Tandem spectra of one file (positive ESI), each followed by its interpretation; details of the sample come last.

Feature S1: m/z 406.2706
(72.0823, 103)
(86.0972, 486) = C5H12N+
(87.1009, 80)
(103.0386, 104) = C4H7O3+
(120.0818, 999)
(121.0863, 61)
(123.0456, 81) = C7H7O2+
(127.0423, 83)
(130.0670, 75)
(146.1192, 80) = C7H16NO2+
(147.0456, 71) = C9H7O2+
(154.1599, 51) = C10H20N+
(185.1663, 245) = C10H21N2O+
(186.1719, 53)
(190.1271, 91)
(194.1181, 495) = C11H16NO2+
(195.1172, 51) = C15H15+
(219.1095, 50)
(227.0701, 50)
(255.0649, 201)
(293.1868, 90) = C16H25N2O3+
-> Ion C22H36N3O4+, likely [M+H]+ of C22H35N3O4; structure open. Retention 4.8 min.
Candidates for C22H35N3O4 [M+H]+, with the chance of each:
CCOC(=O)C(Cc1ccccc1)NC(=O)C(NC(=O)C(N)CC(C)C)C(C)C (in silico) (16%)
CCOC(=O)C(Cc1ccccc1)NC(=O)C(NC(=O)C(N)C(C)CC)C(C)C (in silico) (5%)
not listed (79%)

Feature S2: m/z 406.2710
(72.0827, 76)
(86.0978, 232) = C5H12N+
(87.1007, 26)
(103.0367, 32)
(119.0490, 27)
(120.0818, 999)
(121.0840, 89)
(123.0447, 127) = C7H7O2+
(127.0416, 43)
(146.1168, 55)
(147.0449, 49) = C9H7O2+
(148.0547, 44)
(151.0408, 28)
(165.0532, 35)
(177.1427, 32)
(183.1132, 138) = C9H15N2O2+
(184.1193, 29)
(185.1651, 336) = C10H21N2O+
(186.1685, 31)
(194.1176, 883) = C11H16NO2+
(195.1189, 79)
(213.1595, 62) = C11H21N2O2+
(227.0687, 108)
(233.1734, 27)
(254.0826, 26)
(255.0654, 515)
(256.0667, 103)
(307.1985, 91)
-> Ion C22H36N3O4+, likely [M+H]+ of C22H35N3O4; structure open. Retention 4.8 min.
Candidates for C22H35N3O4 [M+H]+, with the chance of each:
CCOC(=O)C(Cc1ccccc1)NC(=O)C(NC(=O)C(N)CC(C)C)C(C)C (in silico) (16%)
CCOC(=O)C(Cc1ccccc1)NC(=O)C(NC(=O)C(N)C(C)CC)C(C)C (in silico) (5%)
not listed (79%)

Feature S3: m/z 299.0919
(107.0497, 999) = C7H7O+
(108.0538, 59)
(153.0194, 51) = C7H5O4+
(171.1294, 44)
(178.1208, 49)
(192.0385, 55)
(193.0507, 829) = C10H9O4+
(194.0578, 45)
(299.0898, 223) = C17H15O5+ precursor
-> Ion C17H15O5+, likely [M+H]+ of C17H14O5; structure open. Likely class: Benzopyrans. Retention 5.2 min.

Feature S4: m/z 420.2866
(86.0976, 279) = C5H12N+
(87.1002, 32)
(103.0544, 21)
(120.0813, 999)
(121.0825, 40)
(160.1342, 458) = C8H18NO2+
(161.1376, 37)
(194.1184, 187) = C11H16NO2+
(197.1307, 35)
(199.1825, 102) = C11H23N2O+
(230.1138, 24)
(233.1649, 285) = C14H21N2O+
(234.1683, 23)
(261.1612, 61) = C15H21N2O2+
(307.2029, 108) = C17H27N2O3+
(308.2038, 25)
-> Ion C23H38N3O4+, likely [M+H]+ of C23H37N3O4; structure open. Likely class: Polypeptides. Retention 5.1 min.

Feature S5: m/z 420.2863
(86.0968, 522) = C5H12N+
(112.1153, 65)
(120.0812, 954)
(121.0864, 73)
(135.0793, 85)
(149.0137, 57)
(165.0570, 64)
(194.1173, 999) = C11H16NO2+
(195.1239, 136)
(199.1807, 352) = C11H23N2O+
(225.1416, 47)
(225.1968, 56) = C13H25N2O+
(227.1746, 74)
(307.2022, 117) = C17H27N2O3+
-> Ion C23H38N3O4+, likely [M+H]+ of C23H37N3O4; structure open. Likely class: Polypeptides. Retention 5.0 min.
Candidates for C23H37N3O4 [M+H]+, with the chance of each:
CCOC(=O)C(Cc1ccccc1)NC(=O)C(CC(C)C)NC(=O)C(N)CC(C)C (in silico) (11%)
CCOC(=O)C(Cc1ccccc1)NC(=O)C(CC(C)C)NC(=O)C(N)C(C)CC (in silico) (4%)
not listed (85%)

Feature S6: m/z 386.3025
(86.0974, 922) = C5H12N+
(119.0489, 55) = C8H7O+
(120.0815, 71)
(123.0441, 53) = C7H7O2+
(134.0624, 49)
(145.0274, 49)
(148.1104, 73)
(160.1336, 999) = C8H18NO2+
(161.1362, 95)
(165.0546, 54) = C9H9O3+
(176.1049, 104)
(177.0569, 89)
(183.0717, 59)
(188.0606, 49)
(191.0360, 49)
(194.1170, 53)
(199.1810, 517) = C11H23N2O+
(200.1816, 48)
(204.1397, 61) = C13H18NO+
(225.1357, 93)
(227.1769, 140) = C12H23N2O2+
(273.2191, 140) = C14H29N2O3+
(339.1746, 66)
(384.2144, 51)
-> Ion C20H40N3O4+, likely [M+H]+ of C20H39N3O4; structure open. Likely class: Polypeptides. Retention 4.9 min.

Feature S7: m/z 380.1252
(139.0391, 39)
(146.0936, 40)
(190.1236, 49)
(206.0809, 40) = C11H12NO3+
(207.0954, 49)
(235.0836, 66)
(263.0820, 999) = C16H11N2O2+
(264.0863, 147)
(281.0913, 338)
(282.0957, 44)
(291.0763, 55) = C17H11N2O3+ (loss of C3H7NO2)
(309.0884, 195) = C17H13N2O4+ (loss of C3H5NO)
-> Ion C20H18N3O5+, likely [M+H]+ of C20H17N3O5; structure open. Retention 5.1 min.
Candidates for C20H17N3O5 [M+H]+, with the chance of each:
CC(NC(=O)c1cc2c([nH]c3ccccc32)c(-c2ccc(CO)o2)n1)C(=O)O (in silico) (20%)
not listed (80%)

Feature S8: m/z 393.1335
(91.0560, 68)
(105.0362, 32)
(115.0550, 32)
(119.0486, 100)
(123.0450, 526) = C7H7O2+
(124.0479, 72)
(131.0497, 33)
(141.0728, 36)
(143.0511, 63)
(145.0649, 101) = C10H9O+
(147.0453, 317) = C9H7O2+
(148.0488, 41)
(153.0696, 34)
(155.0879, 38)
(161.0600, 115) = C10H9O2+
(163.0403, 67) = C9H7O3+
(165.0564, 103) = C9H9O3+
(171.0446, 173) = C11H7O2+
(171.0809, 159) = C12H11O+
(172.0485, 31)
(179.0716, 36)
(204.1032, 32)
(207.0686, 69)
(223.0774, 44) = C15H11O2+
(229.0882, 46) = C14H13O3+
(232.1704, 72)
(241.0860, 999) = C15H13O3+
(242.0897, 190)
-> Ion C23H21O6+, likely [M+H]+ of C23H20O6; structure open. Retention 5.0 min.
Candidates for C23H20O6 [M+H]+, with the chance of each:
Oc1ccc(C2Oc3c(C=Cc4ccccc4)c(O)cc(O)c3CC2O)cc1O (in silico) (17%)
not listed (83%)

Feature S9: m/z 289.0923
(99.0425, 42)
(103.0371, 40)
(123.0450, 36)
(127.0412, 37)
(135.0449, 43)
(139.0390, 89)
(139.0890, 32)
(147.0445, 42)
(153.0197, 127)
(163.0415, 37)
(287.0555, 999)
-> No annotation. Retention 4.7 min.

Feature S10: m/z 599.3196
(98.9853, 35)
(121.1025, 20)
(135.1172, 21)
(155.0108, 135) = C3H8O5P+
(173.0213, 42) = C3H10O6P+
(261.0374, 32)
(265.2533, 53) = C18H33O+
(335.0743, 37)
(339.2900, 999) = C21H39O3+
(340.2939, 240)
(341.2966, 26)
-> Ion C27H52O12P+, likely [M+H]+ of C27H51O12P; structure open. Likely class: Glycerophospholipids. Retention 7.0 min.

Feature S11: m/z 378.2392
(86.0976, 231) = C5H12N+
(87.1024, 21)
(103.0555, 42) = C8H7+
(120.0812, 999)
(121.0844, 85)
(157.1335, 420) = C8H17N2O+
(158.1375, 37)
(162.0531, 30)
(177.0920, 36)
(186.1279, 20)
(194.1184, 516) = C11H16NO2+
(195.1234, 38)
(205.0910, 24)
(233.1300, 42) = C13H17N2O2+
-> Ion C20H32N3O4+, likely [M+H]+ of C20H31N3O4; structure open. Likely class: Polypeptides. Retention 4.5 min.
Candidates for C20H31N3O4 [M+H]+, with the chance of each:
CCOC(=O)C(Cc1ccccc1)NC(=O)C(CC(C)C)NC(=O)C(C)N (in silico) (18%)
CCOC(=O)C(Cc1ccccc1)NC(=O)C(NC(=O)C(C)N)C(C)CC (in silico) (6%)
not listed (76%)

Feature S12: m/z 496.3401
(86.0976, 40) = C5H12N+
(104.1077, 229) = C5H14NO+
(125.0005, 65) = C2H6O4P+
(184.0738, 999) = C5H15NO4P+
(185.0769, 63)
(258.1103, 29)
(313.2744, 43) = C19H37O3+
(478.3291, 43) = C24H49NO6P+ (loss of H2O)
(496.3392, 189) = C24H51NO7P+ precursor
-> Fragments are those of a lysophosphatidylcholine. Mass fits LPC 16:0, C24H50NO7P, as [M+H]+. Retention 7.0 min.

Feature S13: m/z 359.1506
(119.0533, 77)
(120.0828, 32)
(123.0445, 235) = C7H7O2+
(124.0463, 37)
(127.0415, 32)
(139.0398, 57) = C7H7O3+
(140.0426, 41)
(147.0449, 193) = C9H7O2+
(151.0399, 999) = C8H7O3+
(152.0444, 52)
(153.0157, 33)
(161.0626, 51)
(163.0396, 42) = C9H7O3+
(163.0797, 34)
(165.0543, 202)
(170.1233, 36)
(179.0712, 42) = C10H11O3+
(186.0950, 32)
(205.0878, 43) = C12H13O3+
(207.0661, 86) = C11H11O4+
(207.1015, 435) = C12H15O3+
(208.1040, 46)
(237.1090, 38)
(243.0677, 43) = C14H11O4+
(285.0724, 53)
(303.0868, 108) = C16H15O6+ (loss of C4H8)
(304.0870, 32)
-> Ion C20H23O6+, likely [M+H]+ of C20H22O6; structure open. Retention 4.7 min.
Candidates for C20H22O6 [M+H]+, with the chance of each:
8-Prenylcatechin, CC(C)=CCc1c(O)cc(O)c2c1OC(c1ccc(O)c(O)c1)C(O)C2 (8%)
6-Prenylcatechin, CC(C)=CCc1c(O)cc2c(c1O)CC(O)C(c1ccc(O)c(O)c1)O2 (4%)
not listed (88%)

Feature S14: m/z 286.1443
(88.0753, 80)
(115.0545, 264) = C9H7+
(135.0450, 350) = C8H7O2+
(143.0499, 182) = C10H7O+
(144.0527, 48)
(145.0515, 57)
(149.0150, 55)
(151.1001, 51)
(171.0470, 264)
(173.0601, 107) = C11H9O2+
(201.0552, 999) = C12H9O3+ (loss of C5H11N)
(202.0603, 150)
(270.2787, 125)
-> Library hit: Piperine; C17H19NO3; [M+H]+; O=C(C=CC=Cc1ccc2c(c1)OCO2)N1CCCCC1. (Alkaloids and derivatives). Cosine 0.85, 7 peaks. Retention 6.1 min.

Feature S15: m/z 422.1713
(131.0010, 36)
(149.0154, 34)
(206.0829, 46) = C11H12NO3+
(210.0940, 20)
(235.0847, 25)
(263.0818, 999) = C16H11N2O2+
(264.0847, 187)
(281.0931, 333) = C16H13N2O3+
(282.0946, 49)
(291.0776, 87) = C17H11N2O3+
(309.0869, 276) = C17H13N2O4+
(310.0928, 42)
(376.1702, 30)
(422.1732, 59) = C23H24N3O5+ precursor
-> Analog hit: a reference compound | CC(C)CC(NC(=O)c1cc(-c2ccccn2)nc2ccccc12)C(=O)O | [M+H]+ | delta +58.0055 | +C2H2O2. Formula C23H23N3O5, [M+H]+. Treat the relationship as a lead only. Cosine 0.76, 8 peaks. Retention 5.9 min.

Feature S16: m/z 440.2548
(72.0798, 92)
(120.0821, 999)
(121.0841, 126)
(123.0459, 61)
(139.0395, 59) = C7H7O3+
(146.0972, 70) = C10H12N+
(164.1081, 52) = C10H14NO+
(165.0561, 86) = C9H9O3+
(194.1190, 371) = C11H16NO2+
(195.1176, 83) = C15H15+
(205.1333, 55) = C12H17N2O+
(219.1481, 311)
(220.1526, 66)
(288.0905, 57)
(330.1642, 52)
-> Ion C25H34N3O4+, likely [M+H]+ of C25H33N3O4; structure open. Retention 5.0 min.
Candidates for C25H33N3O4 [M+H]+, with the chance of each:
CCOC(=O)C(Cc1ccccc1)NC(=O)C(NC(=O)C(N)Cc1ccccc1)C(C)C (in silico) (20%)
not listed (80%)

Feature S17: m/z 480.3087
(98.9876, 59)
(109.1012, 44) = C8H13+
(135.1186, 67)
(173.0179, 40)
(308.2941, 163)
(313.2736, 125) = C19H37O3+
(339.2899, 999) = C21H39O3+
(340.2914, 193)
-> [M+H]+ of LPE 18:1, C23H46NO7P (rule-based lipid annotation). Retention 7.2 min.

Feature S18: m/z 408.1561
(205.0775, 23)
(206.0855, 58)
(207.0902, 22)
(235.0857, 28)
(263.0818, 999) = C16H11N2O2+
(264.0861, 156)
(281.0928, 347) = C16H13N2O3+
(282.0962, 47)
(291.0752, 52)
(309.0884, 278) = C17H13N2O4+ (loss of C5H9NO)
(310.0948, 63)
(362.1474, 40)
(408.1558, 55) = C22H22N3O5+ precursor
-> Ion C22H22N3O5+, likely [M+H]+ of C22H21N3O5; structure open. Retention 5.6 min.
Candidates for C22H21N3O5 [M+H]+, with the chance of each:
CC(C)C(NC(=O)c1cc2c([nH]c3ccccc32)c(-c2ccc(CO)o2)n1)C(=O)O (in silico) (23%)
not listed (77%)

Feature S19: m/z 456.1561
(206.0861, 53)
(235.0848, 27)
(263.0821, 999) = C16H11N2O2+
(264.0856, 167)
(281.0914, 449)
(282.0985, 36)
(291.0784, 60) = C17H11N2O3+
(309.0870, 400) = C17H13N2O4+
(310.0927, 38)
(456.1603, 78) = C26H22N3O5+ precursor
-> Ion C26H22N3O5+, likely [M+H]+ of C26H21N3O5; structure open. Retention 5.9 min.
Candidates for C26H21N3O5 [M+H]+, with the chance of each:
O=C(NC(Cc1ccccc1)C(=O)O)c1cc2c([nH]c3ccccc32)c(-c2ccc(CO)o2)n1 (in silico) (21%)
not listed (79%)

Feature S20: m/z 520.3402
(86.0969, 33)
(104.1078, 212) = C5H14NO+
(125.0005, 71) = C2H6O4P+
(184.0739, 999) = C5H15NO4P+
(185.0773, 63)
(258.1112, 30)
(337.2733, 34)
(502.3289, 43) = C26H49NO6P+ (loss of H2O)
(520.3400, 185) = C26H51NO7P+ precursor
-> [M+H]+ of LPC 18:2, C26H50NO7P (rule-based lipid annotation). Retention 6.8 min.

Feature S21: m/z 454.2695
(86.0975, 210) = C5H12N+
(120.0813, 999)
(121.0834, 59)
(163.0418, 45)
(177.0936, 33)
(194.1183, 519) = C11H16NO2+
(195.1223, 64)
(233.1656, 321) = C14H21N2O+
(234.1725, 32)
(261.1638, 46) = C20H21+
(299.0988, 43)
(309.0916, 47)
(341.1825, 56)
(342.1922, 22)
-> Ion C26H36N3O4+, likely [M+H]+ of C26H35N3O4; structure open. Retention 5.2 min.
Candidates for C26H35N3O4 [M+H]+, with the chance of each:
CCOC(=O)C(Cc1ccccc1)NC(=O)C(CC(C)C)NC(=O)C(N)Cc1ccccc1 (in silico) (9%)
CCOC(=O)C(Cc1ccccc1)NC(=O)C(NC(=O)C(N)Cc1ccccc1)C(C)CC (in silico) (4%)
not listed (87%)

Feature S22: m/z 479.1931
(205.0784, 51)
(233.0739, 224)
(234.0709, 44)
(251.0827, 483) = C15H11N2O2+
(252.0851, 102)
(261.0658, 194) = C16H9N2O2+
(262.0675, 72)
(279.0761, 831) = C16H11N2O3+
(280.0805, 155)
(314.1315, 30)
(332.1401, 999) = C20H18N3O2+
(333.1438, 263)
-> Ion C25H27N4O6+, likely [M+H]+ of C25H26N4O6; structure open. Retention 5.7 min.

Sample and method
Source given for the study: food metagenome
Acquired on: maXis
Sample metadata: material: beverage; method: C18 reverse phase, positive ESI, maXis Impact HD; extract: ethanol-water
Project: GFOP - Food - Plate1-26;28
